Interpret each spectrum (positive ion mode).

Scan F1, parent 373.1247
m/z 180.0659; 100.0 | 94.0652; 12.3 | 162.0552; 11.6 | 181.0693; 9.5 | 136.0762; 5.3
C15H21N2O9+; most likely C15H17NO9 as [M+NH4]+. No structure assigned. Likely class: Organooxygen compounds. (p = 0.99). Retention 1.1 min.
Peak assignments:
m/z 94.0652 C6H8N+
m/z 136.0762 C8H10NO+
m/z 162.0552 C9H8NO2+
m/z 180.0659 C9H10NO3+
Structure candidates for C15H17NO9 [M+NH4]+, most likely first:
CC(=O)Nc1ccc(C(=O)OC2OC(C(=O)O)C(O)C(O)C2O)cc1 (in silico): 0.20
other: 0.80

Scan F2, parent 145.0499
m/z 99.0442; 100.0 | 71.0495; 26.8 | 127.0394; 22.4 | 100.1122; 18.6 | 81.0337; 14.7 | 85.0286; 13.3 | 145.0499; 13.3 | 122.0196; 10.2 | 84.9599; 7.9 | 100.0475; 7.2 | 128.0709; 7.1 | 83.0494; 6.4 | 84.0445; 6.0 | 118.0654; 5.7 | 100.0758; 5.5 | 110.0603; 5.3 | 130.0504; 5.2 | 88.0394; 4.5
The ion is C6H9O4+. (p = 1.00). Retention 1.4 min.
Peak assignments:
m/z 71.0495 C4H7O+ (C2H2O3 lost)
m/z 81.0337 C5H5O+ (CH2O2 + H2O lost)
m/z 83.0494 C5H7O+ (CH2O3 lost)
m/z 85.0286 C4H5O2+ (C2H4O2 lost)
m/z 99.0442 C5H7O2+ (CH2O2 lost)
m/z 127.0394 C6H7O3+ (H2O lost)
m/z 145.0499 C6H9O4+ (precursor)

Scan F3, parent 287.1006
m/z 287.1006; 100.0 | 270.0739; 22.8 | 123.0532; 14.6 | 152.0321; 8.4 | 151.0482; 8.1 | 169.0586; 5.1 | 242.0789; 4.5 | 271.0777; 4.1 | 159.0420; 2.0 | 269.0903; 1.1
[M+Na]+ of Phenylacetylglutamine (C13H16N2O4); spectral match. NC(=O)CCC(NC(=O)Cc1ccccc1)C(=O)O. Belongs to Organic acids and derivatives > Carboxylic acids and derivatives. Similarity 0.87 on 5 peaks. Retention 1.9 min.
Peak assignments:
m/z 123.0532 C4H8N2NaO+
m/z 151.0482 C5H8N2NaO2+
m/z 152.0321 C5H7NNaO3+
m/z 169.0586 C5H10N2NaO3+
m/z 270.0739 C13H13NNaO4+ (NH3 lost)
m/z 287.1006 C13H16N2NaO4+ (precursor)

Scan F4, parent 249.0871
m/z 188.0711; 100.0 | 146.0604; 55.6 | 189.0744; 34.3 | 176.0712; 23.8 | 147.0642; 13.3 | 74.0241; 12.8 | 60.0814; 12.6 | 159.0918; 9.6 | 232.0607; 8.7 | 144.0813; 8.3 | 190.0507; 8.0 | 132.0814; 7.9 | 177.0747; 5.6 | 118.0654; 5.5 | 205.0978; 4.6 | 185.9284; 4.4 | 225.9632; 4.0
C12H13N2O4+; most likely C12H12N2O4 as [M+H]+. No structure assigned. (p = 0.95). Retention 1.6 min.
Peak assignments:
m/z 74.0241 C2H4NO2+
m/z 118.0654 C8H8N+
m/z 132.0814 C9H10N+
m/z 144.0813 C10H10N+
m/z 146.0604 C9H8NO+
m/z 159.0918 C10H11N2+ (C2H2O4 lost)
m/z 176.0712 C10H10NO2+ (C2H3NO2 lost)
m/z 188.0711 C11H10NO2+ (CH3NO2 lost)
m/z 190.0507 C10H8NO3+ (C2H5NO lost)
m/z 205.0978 C11H13N2O2+ (CO2 lost)
m/z 232.0607 C12H10NO4+ (NH3 lost)
Structure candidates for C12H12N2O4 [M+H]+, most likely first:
3-(2-amino-2-carboxyethyl)indole-1-carboxylic acid, NC(Cc1cn(C(=O)O)c2ccccc12)C(=O)O: 0.35
2-(carboxyamino)-3-(1H-indol-3-yl)propanoic acid, O=C(O)NC(Cc1c[nH]c2ccccc12)C(=O)O: 0.14
other: 0.51

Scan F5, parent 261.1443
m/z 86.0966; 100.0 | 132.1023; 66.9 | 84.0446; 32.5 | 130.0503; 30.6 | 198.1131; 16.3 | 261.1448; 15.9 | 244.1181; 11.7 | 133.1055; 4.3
Neutral formula C11H20N2O5 ([M+H]+); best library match gamma-Glutamylleucine, SMILES OC(=O)C(CC(C)C)NC(=O)CCC(N)C(=O)O. A positional isomer or stereoisomer could give the same spectrum. (Carboxylic acids and derivatives). Retention 1.1 min.
Peak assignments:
m/z 84.0446 C4H6NO+
m/z 86.0966 C5H12N+
m/z 130.0503 C5H8NO3+
m/z 132.1023 C6H14NO2+
m/z 198.1131 C10H16NO3+ (CH5NO2 lost)
m/z 244.1181 C11H18NO5+ (NH3 lost)
m/z 261.1448 C11H21N2O5+ (precursor)

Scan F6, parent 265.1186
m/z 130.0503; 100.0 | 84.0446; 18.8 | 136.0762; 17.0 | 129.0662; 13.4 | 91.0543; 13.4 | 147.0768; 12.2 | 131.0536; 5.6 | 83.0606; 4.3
Level 2: Phenylacetylglutamine | C13H16N2O4 | [M+H]+ | OC(=O)C(CCC(N)=O)NC(=O)Cc1ccccc1. (Carboxylic acids and derivatives). Retention 1.9 min.
Peak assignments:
m/z 83.0606 C4H7N2+
m/z 84.0446 C4H6NO+
m/z 91.0543 C7H7+ benzyl/tropylium
m/z 129.0662 C5H9N2O2+
m/z 130.0503 C5H8NO3+ (*C(CCC(N)=O)C(=O)O)
m/z 136.0762 C8H10NO+ (*NC(=O)Cc1ccccc1)
m/z 147.0768 C5H11N2O3+ (*NC(CCC(N)=O)C(=O)O)

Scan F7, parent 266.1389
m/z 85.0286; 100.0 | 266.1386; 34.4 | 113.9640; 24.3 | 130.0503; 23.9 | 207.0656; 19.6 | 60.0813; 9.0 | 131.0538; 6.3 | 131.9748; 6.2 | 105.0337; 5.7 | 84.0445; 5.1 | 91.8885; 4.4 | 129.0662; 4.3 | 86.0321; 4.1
The ion is C14H20NO4+. (p = 1.00). Retention 2.1 min.
Peak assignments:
m/z 60.0813 C3H10N+
m/z 84.0445 C4H6NO+
m/z 85.0286 C4H5O2+
m/z 105.0337 C7H5O+
m/z 130.0503 C5H8NO3+
m/z 207.0656 C11H11O4+ (C3H9N lost)
m/z 266.1386 C14H20NO4+ (precursor)

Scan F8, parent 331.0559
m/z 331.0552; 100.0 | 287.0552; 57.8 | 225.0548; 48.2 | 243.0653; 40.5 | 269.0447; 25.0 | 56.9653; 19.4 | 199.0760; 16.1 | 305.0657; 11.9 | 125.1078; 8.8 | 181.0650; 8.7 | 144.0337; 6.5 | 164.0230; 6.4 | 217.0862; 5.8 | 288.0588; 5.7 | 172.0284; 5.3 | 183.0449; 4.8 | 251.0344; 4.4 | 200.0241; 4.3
Unassigned. Retention 0.8 min.

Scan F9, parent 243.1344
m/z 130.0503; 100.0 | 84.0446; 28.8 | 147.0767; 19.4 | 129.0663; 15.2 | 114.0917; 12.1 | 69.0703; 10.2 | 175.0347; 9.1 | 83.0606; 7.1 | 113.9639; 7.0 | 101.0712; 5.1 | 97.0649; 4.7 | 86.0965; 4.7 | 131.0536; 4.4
C11H19N2O4+; most likely C11H18N2O4 as [M+H]+. No structure assigned. Likely class: Carboxylic acids and derivatives. (p = 0.73). Retention 2.1 min.
Peak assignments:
m/z 69.0703 C5H9+
m/z 83.0606 C4H7N2+
m/z 84.0446 C4H6NO+
m/z 86.0965 C5H12N+
m/z 97.0649 C6H9O+
m/z 101.0712 C4H9N2O+
m/z 114.0917 C6H12NO+
m/z 129.0663 C5H9N2O2+
m/z 130.0503 C5H8NO3+
m/z 147.0767 C5H11N2O3+ (C6H8O lost)

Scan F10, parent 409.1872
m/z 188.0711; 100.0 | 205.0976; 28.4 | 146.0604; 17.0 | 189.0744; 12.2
The ion is C22H25N4O4+. (p = 0.99). Retention 1.0 min.
Peak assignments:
m/z 146.0604 C9H8NO+
m/z 188.0711 C11H10NO2+
m/z 205.0976 C11H13N2O2+
Structure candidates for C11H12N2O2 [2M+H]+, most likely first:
Tryptophan, NC(Cc1c[nH]c2ccccc12)C(=O)O: 0.30
other: 0.70

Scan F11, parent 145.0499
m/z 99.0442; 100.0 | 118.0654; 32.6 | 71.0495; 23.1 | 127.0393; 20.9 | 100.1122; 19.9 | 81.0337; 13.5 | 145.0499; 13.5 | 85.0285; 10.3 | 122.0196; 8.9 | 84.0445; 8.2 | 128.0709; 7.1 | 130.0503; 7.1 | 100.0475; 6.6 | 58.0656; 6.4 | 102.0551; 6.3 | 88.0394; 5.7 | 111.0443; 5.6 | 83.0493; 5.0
The ion is C6H9O4+. (p = 1.00). Retention 1.1 min.
Peak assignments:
m/z 71.0495 C4H7O+ (C2H2O3 lost)
m/z 81.0337 C5H5O+ (CH2O2 + H2O lost)
m/z 83.0493 C5H7O+ (CH2O3 lost)
m/z 85.0285 C4H5O2+ (C2H4O2 lost)
m/z 99.0442 C5H7O2+ (CH2O2 lost)
m/z 127.0393 C6H7O3+ (H2O lost)
m/z 145.0499 C6H9O4+ (precursor)

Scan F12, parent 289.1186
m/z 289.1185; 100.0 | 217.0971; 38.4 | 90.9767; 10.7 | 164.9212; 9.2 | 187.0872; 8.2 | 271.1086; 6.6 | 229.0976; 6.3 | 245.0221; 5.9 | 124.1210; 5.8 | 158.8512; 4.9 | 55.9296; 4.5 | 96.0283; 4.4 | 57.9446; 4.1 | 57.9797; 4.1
C15H17N2O4+; most likely C15H16N2O4 as [M+H]+. No structure assigned. (p = 0.90). Retention 2.4 min.
Peak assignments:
m/z 187.0872 C11H11N2O+
m/z 217.0971 C12H13N2O2+ (C3H4O2 lost)
m/z 229.0976 C13H13N2O2+ (C2H4O2 lost)
m/z 271.1086 C15H15N2O3+ (H2O lost)
m/z 289.1185 C15H17N2O4+ (precursor)

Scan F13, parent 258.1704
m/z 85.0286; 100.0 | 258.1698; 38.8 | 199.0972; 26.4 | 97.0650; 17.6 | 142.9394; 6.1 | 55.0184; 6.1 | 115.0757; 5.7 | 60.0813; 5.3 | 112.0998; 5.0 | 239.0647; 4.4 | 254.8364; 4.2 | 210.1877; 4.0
acylcarnitine; CAR 6:1; C13H23NO4; [M+H]+. Retention 2.2 min.
Peak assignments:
m/z 55.0184 C3H3O+
m/z 60.0813 C3H10N+
m/z 85.0286 C4H5O2+
m/z 97.0650 C6H9O+
m/z 115.0757 C6H11O2+
m/z 199.0972 C10H15O4+ (C3H9N lost)
m/z 258.1698 C13H24NO4+ (precursor)

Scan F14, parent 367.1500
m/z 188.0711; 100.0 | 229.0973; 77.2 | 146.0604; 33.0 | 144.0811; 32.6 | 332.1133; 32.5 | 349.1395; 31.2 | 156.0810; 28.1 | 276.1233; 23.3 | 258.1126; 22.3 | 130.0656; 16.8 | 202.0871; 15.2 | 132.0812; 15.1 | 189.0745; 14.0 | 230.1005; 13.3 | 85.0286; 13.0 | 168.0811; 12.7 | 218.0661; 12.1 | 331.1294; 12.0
Formula C17H22N2O7, ion [M+H]+. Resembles 1-beta-D-Glucopyranosyl-L-tryptophan (NC(Cc1cn(C2OC(CO)C(O)C(O)C2O)c2ccccc12)C(=O)O) but not peak for peak; possibly an isomer. Retention 0.8 min.
Peak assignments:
m/z 85.0286 C4H5O2+
m/z 130.0656 C9H8N+
m/z 132.0812 C9H10N+
m/z 144.0811 C10H10N+
m/z 146.0604 C9H8NO+
m/z 156.0810 C11H10N+
m/z 168.0811 C12H10N+
m/z 188.0711 C11H10NO2+
m/z 202.0871 C12H12NO2+
m/z 218.0661 C8H12NO6+
m/z 229.0973 C13H13N2O2+
m/z 258.1126 C15H16NO3+
m/z 276.1233 C15H18NO4+ (C2H5NO3 lost)
m/z 332.1133 C17H18NO6+ (H2O + NH3 lost)

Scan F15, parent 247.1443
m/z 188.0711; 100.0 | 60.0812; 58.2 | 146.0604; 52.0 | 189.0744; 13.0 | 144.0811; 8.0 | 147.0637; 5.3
Putatively Hypaphorine (C14H18N2O2, [M+H]+): c1[nH]c2ccccc2c1CC(C(=O)[O-])[N+](C)(C)C. Retention 1.4 min.
Peak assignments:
m/z 60.0812 C3H10N+ protonated trimethylamine
m/z 144.0811 C10H10N+
m/z 146.0604 C9H8NO+
m/z 188.0711 C11H10NO2+ (C3H9N lost)

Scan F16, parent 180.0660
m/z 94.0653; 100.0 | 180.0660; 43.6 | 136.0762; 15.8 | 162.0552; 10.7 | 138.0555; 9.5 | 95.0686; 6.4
Putatively 4-Acetamidobenzoic acid (C9H9NO3, [M+H]+): CC(=O)Nc1ccc(C(=O)O)cc1. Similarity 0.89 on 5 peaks. Retention 2.2 min.
Peak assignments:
m/z 94.0653 C6H8N+ (C3H2O3 lost)
m/z 136.0762 C8H10NO+ (CO2 lost)
m/z 138.0555 C7H8NO2+ (C2H2O lost)
m/z 162.0552 C9H8NO2+ (H2O lost)
m/z 180.0660 C9H10NO3+ (precursor)

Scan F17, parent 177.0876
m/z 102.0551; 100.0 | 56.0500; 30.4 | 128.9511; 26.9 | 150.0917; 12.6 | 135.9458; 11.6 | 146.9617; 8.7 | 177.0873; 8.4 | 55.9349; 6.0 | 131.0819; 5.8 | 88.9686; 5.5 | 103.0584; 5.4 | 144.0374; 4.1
C6H13N2O4+; most likely C6H12N2O4 as [M+H]+. No structure assigned. Likely class: Carboxylic acids and derivatives. (p = 0.96). Retention 2.0 min.
Peak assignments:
m/z 56.0500 C3H6N+
m/z 102.0551 C4H8NO2+ (C2H5NO2 lost)
m/z 131.0819 C5H11N2O2+ (CH2O2 lost)
m/z 177.0873 C6H13N2O4+ (precursor)
Structure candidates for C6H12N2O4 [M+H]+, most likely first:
Ethylenediaminediacetic acid, O=C(O)CNCCNCC(=O)O: 0.54
2-amino-4-(2-aminoacetyl)oxybutanoic acid, NCC(=O)OCCC(N)C(=O)O: 0.05
other: 0.41

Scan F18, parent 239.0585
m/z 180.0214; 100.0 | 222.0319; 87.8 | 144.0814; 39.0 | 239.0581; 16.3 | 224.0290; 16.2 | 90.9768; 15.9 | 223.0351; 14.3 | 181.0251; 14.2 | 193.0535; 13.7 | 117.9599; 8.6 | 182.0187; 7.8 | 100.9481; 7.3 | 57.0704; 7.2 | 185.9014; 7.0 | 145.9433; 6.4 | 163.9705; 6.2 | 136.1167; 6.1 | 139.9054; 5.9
C11H12ClN2O2+; most likely C11H11ClN2O2 as [M+H]+. No structure assigned. (p = 0.96). Retention 2.5 min.
Peak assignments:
m/z 57.0704 C4H9+
m/z 144.0814 C10H10N+ (CH2ClNO2 lost)
m/z 180.0214 C9H7ClNO+ (C2H5NO lost)
m/z 193.0535 C10H10ClN2+ (CH2O2 lost)
m/z 222.0319 C11H9ClNO2+ (NH3 lost)
m/z 239.0581 C11H12ClN2O2+ (precursor)
Structure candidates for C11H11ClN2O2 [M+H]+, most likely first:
NC(Cc1c[nH]c2cc(Cl)ccc12)C(=O)O: 0.27
NC(Cc1c[nH]c2c(Cl)cccc12)C(=O)O: 0.10
2-amino-3-(4-chloro-1H-indol-3-yl)propanoic acid, NC(Cc1c[nH]c2cccc(Cl)c12)C(=O)O: 0.06
5-chloro-dl-tryptophan, NC(Cc1c[nH]c2ccc(Cl)cc12)C(=O)O: 0.05
other: 0.52

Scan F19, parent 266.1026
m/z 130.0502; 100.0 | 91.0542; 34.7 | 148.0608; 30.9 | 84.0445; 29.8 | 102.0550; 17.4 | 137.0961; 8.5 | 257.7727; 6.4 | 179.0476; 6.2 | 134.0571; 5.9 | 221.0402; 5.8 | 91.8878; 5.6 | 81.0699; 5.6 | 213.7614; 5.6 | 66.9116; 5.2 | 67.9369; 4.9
Putatively N-Phenylacetylglutamic acid (C13H15NO5, [M+H]+): O=C(O)CCC(NC(=O)Cc1ccccc1)C(=O)O. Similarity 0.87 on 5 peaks. Retention 2.5 min.
Peak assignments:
m/z 84.0445 C4H6NO+
m/z 91.0542 C7H7+ benzyl/tropylium
m/z 102.0550 C4H8NO2+
m/z 130.0502 C5H8NO3+
m/z 148.0608 C5H10NO4+ (*NC(CCC(=O)O)C(=O)O)

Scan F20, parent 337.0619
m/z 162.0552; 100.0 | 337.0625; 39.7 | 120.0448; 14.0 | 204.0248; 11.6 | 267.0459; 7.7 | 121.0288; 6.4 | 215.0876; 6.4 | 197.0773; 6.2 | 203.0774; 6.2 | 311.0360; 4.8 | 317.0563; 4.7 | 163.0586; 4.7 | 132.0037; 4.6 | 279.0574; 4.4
No annotation. Retention 1.2 min.

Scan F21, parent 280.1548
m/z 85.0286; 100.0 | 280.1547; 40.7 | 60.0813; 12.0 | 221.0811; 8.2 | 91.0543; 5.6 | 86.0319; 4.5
Phenylacetyl-carnitine, C15H22NO4, [M]+, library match (level 2). SMILES C[N+](C)(C)CC(CC(=O)O)OC(=O)Cc1ccccc1. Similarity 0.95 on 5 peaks. Retention 2.2 min.
Peak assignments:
m/z 60.0813 C3H10N+ protonated trimethylamine
m/z 85.0286 C4H5O2+ acylcarnitine marker
m/z 91.0543 C7H7+ benzyl/tropylium
m/z 221.0811 C12H13O4+ (*CC(CC(=O)O)OC(=O)Cc1ccccc1)
m/z 280.1547 C15H22NO4+ (precursor)

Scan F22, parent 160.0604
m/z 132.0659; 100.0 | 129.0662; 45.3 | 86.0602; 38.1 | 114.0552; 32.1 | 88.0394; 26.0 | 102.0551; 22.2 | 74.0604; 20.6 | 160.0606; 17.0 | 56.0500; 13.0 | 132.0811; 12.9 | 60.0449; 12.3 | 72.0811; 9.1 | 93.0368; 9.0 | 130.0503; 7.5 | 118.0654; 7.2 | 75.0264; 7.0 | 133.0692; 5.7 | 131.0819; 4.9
The ion is C6H10NO4+. Possibly formed in the source. (p = 0.98). Retention 1.0 min.
Peak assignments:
m/z 56.0500 C3H6N+
m/z 60.0449 C2H6NO+
m/z 72.0811 C4H10N+ (C2O4 lost)
m/z 74.0604 C3H8NO+ (C3H2O3 lost)
m/z 86.0602 C4H8NO+ (C2H2O3 lost)
m/z 88.0394 C3H6NO2+ (C3H4O2 lost)
m/z 102.0551 C4H8NO2+ (C2H2O2 lost)
m/z 114.0552 C5H8NO2+ (CH2O2 lost)
m/z 130.0503 C5H8NO3+ (CH2O lost)
m/z 132.0659 C5H10NO3+ (CO lost)
m/z 160.0606 C6H10NO4+ (precursor)

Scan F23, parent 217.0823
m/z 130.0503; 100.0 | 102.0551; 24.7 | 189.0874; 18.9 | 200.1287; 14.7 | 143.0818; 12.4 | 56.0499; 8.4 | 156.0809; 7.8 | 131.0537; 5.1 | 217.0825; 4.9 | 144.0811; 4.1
The ion is C8H13N2O5+. Likely class: Carboxylic acids and derivatives. (p = 0.98). Retention 1.1 min.
Peak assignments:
m/z 56.0499 C3H6N+
m/z 102.0551 C4H8NO2+
m/z 130.0503 C5H8NO3+ (C3H5NO2 lost)
m/z 143.0818 C6H11N2O2+ (C2H2O3 lost)
m/z 189.0874 C7H13N2O4+ (CO lost)
m/z 217.0825 C8H13N2O5+ (precursor)

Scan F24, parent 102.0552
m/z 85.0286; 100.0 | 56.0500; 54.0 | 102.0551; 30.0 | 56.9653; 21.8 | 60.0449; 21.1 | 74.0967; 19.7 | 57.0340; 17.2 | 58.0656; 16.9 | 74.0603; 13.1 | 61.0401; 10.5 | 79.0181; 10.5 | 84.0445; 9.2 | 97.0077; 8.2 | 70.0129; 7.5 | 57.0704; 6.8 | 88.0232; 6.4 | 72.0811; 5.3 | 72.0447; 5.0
The ion is C4H8NO2+. Possibly formed in the source. (p = 0.99). Retention 0.9 min.
Peak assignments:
m/z 56.0500 C3H6N+ (CH2O2 lost)
m/z 57.0340 C3H5O+ (CH3NO lost)
m/z 58.0656 C3H8N+ (CO2 lost)
m/z 60.0449 C2H6NO+ (C2H2O lost)
m/z 72.0447 C3H6NO+ (CH2O lost)
m/z 74.0603 C3H8NO+ (CO lost)
m/z 84.0445 C4H6NO+ (H2O lost)
m/z 85.0286 C4H5O2+ (NH3 lost)
m/z 102.0551 C4H8NO2+ (precursor)

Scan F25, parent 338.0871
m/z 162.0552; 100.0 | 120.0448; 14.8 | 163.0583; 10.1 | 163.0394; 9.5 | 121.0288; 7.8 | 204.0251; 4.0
The ion is C15H16NO8+. (p = 0.97). Retention 1.2 min.
Peak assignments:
m/z 120.0448 C7H6NO+
m/z 121.0288 C7H5O2+
m/z 162.0552 C9H8NO2+
m/z 163.0394 C9H7O3+

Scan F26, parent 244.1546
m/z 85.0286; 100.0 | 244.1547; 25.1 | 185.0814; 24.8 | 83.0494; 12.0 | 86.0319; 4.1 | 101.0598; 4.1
The ion is C12H22NO4+. (p = 1.00). Retention 1.3 min.
Peak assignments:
m/z 83.0494 C5H7O+
m/z 85.0286 C4H5O2+
m/z 101.0598 C5H9O2+
m/z 185.0814 C9H13O4+ (C3H9N lost)
m/z 244.1547 C12H22NO4+ (precursor)

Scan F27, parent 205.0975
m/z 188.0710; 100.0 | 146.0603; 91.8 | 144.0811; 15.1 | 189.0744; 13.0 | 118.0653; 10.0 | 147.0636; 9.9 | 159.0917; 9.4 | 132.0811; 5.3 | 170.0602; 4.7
Neutral formula C11H12N2O2 ([M+H]+); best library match Tryptophan, SMILES NC(Cc1c[nH]c2ccccc12)C(=O)O. The spectrum does not separate it from O=C(O)CNCc1c[nH]c2ccccc12. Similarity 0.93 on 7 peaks. Retention 1.0 min.
Peak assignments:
m/z 118.0653 C8H8N+ (C3H5NO2 lost)
m/z 132.0811 C9H10N+ (C2H3NO2 lost)
m/z 144.0811 C10H10N+ (CH3NO2 lost)
m/z 146.0603 C9H8NO+ (C2H5NO lost)
m/z 159.0917 C10H11N2+ (CH2O2 lost)
m/z 170.0602 C11H8NO+ (H2O + NH3 lost)
m/z 188.0710 C11H10NO2+ (NH3 lost)

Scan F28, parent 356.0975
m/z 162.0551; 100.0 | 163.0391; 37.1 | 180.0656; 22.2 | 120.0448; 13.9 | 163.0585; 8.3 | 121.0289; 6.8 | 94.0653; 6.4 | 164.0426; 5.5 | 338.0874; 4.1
The ion is C15H18NO9+. Likely class: Organooxygen compounds. (p = 0.95). Retention 1.3 min.
Peak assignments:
m/z 94.0653 C6H8N+
m/z 120.0448 C7H6NO+
m/z 121.0289 C7H5O2+
m/z 162.0551 C9H8NO2+
m/z 163.0391 C9H7O3+
m/z 180.0656 C9H10NO3+
m/z 338.0874 C15H16NO8+ (H2O lost)

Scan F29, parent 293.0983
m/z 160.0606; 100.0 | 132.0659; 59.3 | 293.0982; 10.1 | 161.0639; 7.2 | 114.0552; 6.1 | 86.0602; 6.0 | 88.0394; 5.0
Putatively EDTA (C10H16N2O8, [M+H]+): O=C(O)CN(CCN(CC(=O)O)CC(=O)O)CC(=O)O. Compound class: Organic acids and derivatives > Carboxylic acids and derivatives. Retention 1.3 min.
Peak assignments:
m/z 86.0602 C4H8NO+
m/z 88.0394 C3H6NO2+
m/z 114.0552 C5H8NO2+
m/z 132.0659 C5H10NO3+
m/z 160.0606 C6H10NO4+ (*CCN(CC(=O)O)CC(=O)O)
m/z 293.0982 C10H17N2O8+ (precursor)

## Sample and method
Organism or sample type: Homo sapiens
Mass spectrometer: Q Exactive
Study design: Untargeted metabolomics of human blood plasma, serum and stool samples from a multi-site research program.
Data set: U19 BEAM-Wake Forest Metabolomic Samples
